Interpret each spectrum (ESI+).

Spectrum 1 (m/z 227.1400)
strong (>30%): 125.0709 [C6H9N2O+ (C5H10O2 lost)] 212.0380 181.0979 [C9H13N2O2+ (C2H6O lost)] 227.1388 [precursor]
medium (5-30%): 158.0274 153.1025 [C8H13N2O+ (C3H6O2 lost)] 114.0545 [C5H8NO2+ (C6H11NO lost)] 108.0449 [C6H6NO+ (C5H13NO2 lost)] 114.0910 [C6H12NO+ (C5H7NO2 lost)] 170.0686 [C7H10N2O3+•] 136.1135 86.0601 [C4H8NO+ (C7H11NO2 lost)] 199.1461 126.0549 [C6H8NO2+ (C5H11NO lost)] 84.0451 [C4H6NO+ (C7H13NO2 lost)]
weak (<5%): 153.0665 [C7H9N2O2+ (C4H10O lost)] 137.1078 [C8H13N2+ (C3H6O3 lost)] 154.1054 213.0425 159.0293 153.1372 140.0515 126.0725 154.1226 94.0672 143.0823 138.0354 86.0943
Identity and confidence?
C11H19N2O3+; most likely C11H18N2O3 as [M+H]+. No structure assigned. RT = 2.0 min

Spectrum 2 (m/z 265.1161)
strong (>30%): 120.0808 [C8H10N+ (C3H8NNaO4 lost)] 91.0538 [C7H7+ (C4H11N2NaO4 lost)] 146.0963 [C10H12N+ (CH6NNaO4 lost)]
medium (5-30%): 175.0847 [C8H12N2NaO+ (C3H6O3 lost)] 124.0090 107.0482 [C7H7O+ (C4H11N2NaO3 lost)] 147.0947 130.0664 136.0775 129.0731 129.1009 84.0802 [C5H10N+ (C6H8NNaO4 lost)] 181.1005 192.1029 159.0934 122.0612 121.0816 103.0566 194.0088 245.1294 151.0482 [C5H8N2NaO2+ (C6H10O2 lost)] 116.0667 47.9299 229.1052 102.9156 150.0669 92.0580 83.0607 [C4H7N2+ (C7H11NaO4 lost)]
Identity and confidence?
Ion formula C11H18N2NaO4+; adduct and structure open. This ion alone may not settle the call. RT = 2.0 min

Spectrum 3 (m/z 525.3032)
strong (>30%): 169.1342 [C9H17N2O+] 286.1760 [C13H24N3O4+] 197.1285 [C10H17N2O2+] 129.1024 [C6H13N2O+] 525.3023 [precursor]
medium (5-30%): 240.1349 [C11H18N3O3+] 254.1499 [C12H20N3O3+] 436.2540 [C21H34N5O5+ (C3H7NO2 lost)] 337.1862 [C16H25N4O4+ (C8H16N2O3 lost)] 408.2600 [C20H34N5O4+ (C4H7NO3 lost)] 189.1238 [C8H17N2O3+] 287.1785 170.1369 309.1922 198.1320 222.1258 339.2014 [C16H27N4O4+ (C8H14N2O3 lost)] 158.0946 175.1176 240.0980 [C10H14N3O4+] 215.1369 241.1391 84.0805 [C5H10N+]
weak (<5%): 127.0869 [C6H11N2O+] 139.0866 [C7H11N2O+] 110.0702 [C5H8N3+] 129.0653 [C5H9N2O2+] 212.1046
Which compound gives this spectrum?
C24H41N6O7+; most likely C24H40N6O7 as [M+H]+. No structure assigned. RT = 0.9 min

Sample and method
The study covers: Staphylococcus aureus, Staphylococcus haemolyticus, Acinetobacter pittii, Pantoea conspicua
Acquired on: maXis
Sample: method: C18 reversed phase, positive mode, maXis Impact; material: bacterial isolate extract; extract: 50% methanol
Dataset: Metabolome vs Metagenome Project
Accession: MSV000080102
